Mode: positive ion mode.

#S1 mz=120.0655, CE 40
51.057 : 165
56.050 : 790 = C3H6N+
59.091 : 155
72.081 : 392
74.060 : 999 = C3H8NO+
102.055 : 257 = C4H8NO2+
102.091 : 213
103.054 : 316
120.063 : 297
Result: [M+H]+ of C4H9NO3. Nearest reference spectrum threonine, OC(C)C(N)C(=O)O; the fit is partial, so an isomer is as likely. (Organic acids and derivatives / Carboxylic acids and derivatives). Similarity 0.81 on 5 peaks. tR 22.9 min.

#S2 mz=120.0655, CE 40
56.050 : 499 = C3H6N+
72.081 : 237
73.084 : 186
74.060 : 999 = C3H8NO+
101.914 : 173
102.055 : 281 = C4H8NO2+
102.091 : 202
103.054 : 162
Result: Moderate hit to threonine, CC(O)C(N)C(=O)O; C4H9NO3 as [M+H]+. The formula is firmer than the structure. Alternative with the same formula: N-Methylserine (CNC(CO)C(=O)O). (Carboxylic acids and derivatives). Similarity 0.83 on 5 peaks. tR 24.4 min.

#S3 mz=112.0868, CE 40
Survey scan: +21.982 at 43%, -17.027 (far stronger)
70.065 : 387 = C4H8N+
84.081 : 100
95.024 : 76
95.060 : 701 = C5H7N2+
96.044 : 135
112.087 : 999 = precursor
Result: C5H10N3+; most likely C5H9N3 as [M+H]+. No structure assigned. (p = 0.88). tR 24.6 min.
Structure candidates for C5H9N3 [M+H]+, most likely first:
- 0.28 Histamine, NCCc1c[nH]cn1
- 0.13 2,5-dihydropyrrole-1-carboximidamide, N=C(N)N1CC=CC1
- 0.59 not listed

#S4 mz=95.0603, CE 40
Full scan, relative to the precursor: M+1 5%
54.034 : 999 = C3H4N+
57.005 : 32
73.055 : 27
78.034 : 41 = C5H4N+
95.060 : 851 = precursor
Result: The ion is C5H7N2+. (p = 0.99). tR 25.0 min.

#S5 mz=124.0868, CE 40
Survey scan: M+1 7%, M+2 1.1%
51.928 : 9
74.898 : 9
83.060 : 52 = C4H7N2+
107.060 : 27 = C6H7N2+
124.087 : 999 = precursor
Result: The ion is C6H10N3+. Possibly formed in the source. (p = 1.00). tR 25.0 min.

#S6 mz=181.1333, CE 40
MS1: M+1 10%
69.070 : 13
85.076 : 64 = C4H9N2+
97.076 : 60 = C5H9N2+
111.092 : 45 = C6H11N2+
153.139 : 999 = C9H17N2+
181.133 : 298 = precursor
Result: The ion is C10H17N2O+. (p = 0.99). tR 25.0 min.
Structure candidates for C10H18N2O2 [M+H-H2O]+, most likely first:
- 0.28 2-(3-cyanopropylamino)-4-methylpentanoic acid, CC(C)CC(NCCCC#N)C(=O)O
- 0.72 not listed

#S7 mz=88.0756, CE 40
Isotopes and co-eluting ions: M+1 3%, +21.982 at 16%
53.039 : 25 = C4H5+
65.899 : 20
70.065 : 388 = C4H8N+
71.049 : 31 = C4H7O+
71.086 : 158
88.076 : 999 = precursor
Result: C4H10NO+; most likely C4H9NO as [M+H]+. No structure assigned. (p = 0.99). tR 25.1 min.

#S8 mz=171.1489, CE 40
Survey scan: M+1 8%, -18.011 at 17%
55.054 : 111 = C4H7+
56.052 : 43
58.065 : 999 = C3H8N+
72.044 : 470 = C3H6NO+
72.973 : 45
74.024 : 112
82.065 : 60 = C5H8N+
83.085 : 167 = C6H11+
84.081 : 187 = C5H10N+
89.071 : 572 = C3H9N2O+
94.065 : 68 = C6H8N+
96.081 : 168 = C6H10N+
113.107 : 55 = C6H13N2+
130.086 : 172
130.123 : 93 = C7H16NO+
154.086 : 56
154.123 : 187 = C9H16NO+
171.149 : 894 = precursor
Result: C9H19N2O+; most likely C9H18N2O as [M+H]+. No structure assigned. (p = 0.81). tR 25.1 min.
Structure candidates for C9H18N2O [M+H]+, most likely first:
- 0.10 CC1(C)CC(=NO)CC(C)(C)N1
- 0.90 not listed

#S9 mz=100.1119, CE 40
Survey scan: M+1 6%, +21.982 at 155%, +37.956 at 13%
55.055 : 732 = C4H7+
59.061 : 147
60.045 : 357
83.049 : 57
83.085 : 999 = C6H11+
91.924 : 41
100.112 : 336 = precursor
Result: The ion is C6H14N+. Likely class: Organonitrogen compounds. (p = 1.00). tR 25.1 min.

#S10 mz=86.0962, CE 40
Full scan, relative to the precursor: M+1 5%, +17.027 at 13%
53.933 : 29
62.054 : 32
68.897 : 30
69.070 : 155 = C5H9+
69.934 : 31
86.096 : 999 = precursor
Result: The ion is C5H12N+. (p = 1.00). tR 25.1 min.

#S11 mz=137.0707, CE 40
84.888 : 347
95.061 : 450 = C5H7N2+
96.044 : 316 = C5H6NO+
137.071 : 999 = precursor
Result: The ion is C7H9N2O+. (p = 1.00). tR 25.2 min.

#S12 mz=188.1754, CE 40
57.070 : 637 = C4H9+
58.065 : 932 = C3H8N+
71.085 : 423 = C5H11+
72.081 : 999 = C4H10N+
76.076 : 856 = C3H10NO+
84.081 : 483 = C5H10N+
86.096 : 631 = C5H12N+
100.075 : 817 = C5H10NO+
129.103 : 286 = C6H13N2O+
142.123 : 305 = C8H16NO+
142.160 : 266
146.081 : 473
Result: The ion is C9H22N3O+. (p = 1.00). tR 25.2 min.

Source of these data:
Organism or sample type: Mus musculus
Instrument: Thermo Q Exactive Orbitrap
Preparation in this study: T cells washed with saline, extracted in 80% methanol with three freeze-thaw cycles, overnight at -20 C; supernatant analysed by HILIC (XBridge Amide) LC-MS/MS on Q Exactive Orbitrap, polarity switching.
Material: T cells
Extract: 80% methanol
This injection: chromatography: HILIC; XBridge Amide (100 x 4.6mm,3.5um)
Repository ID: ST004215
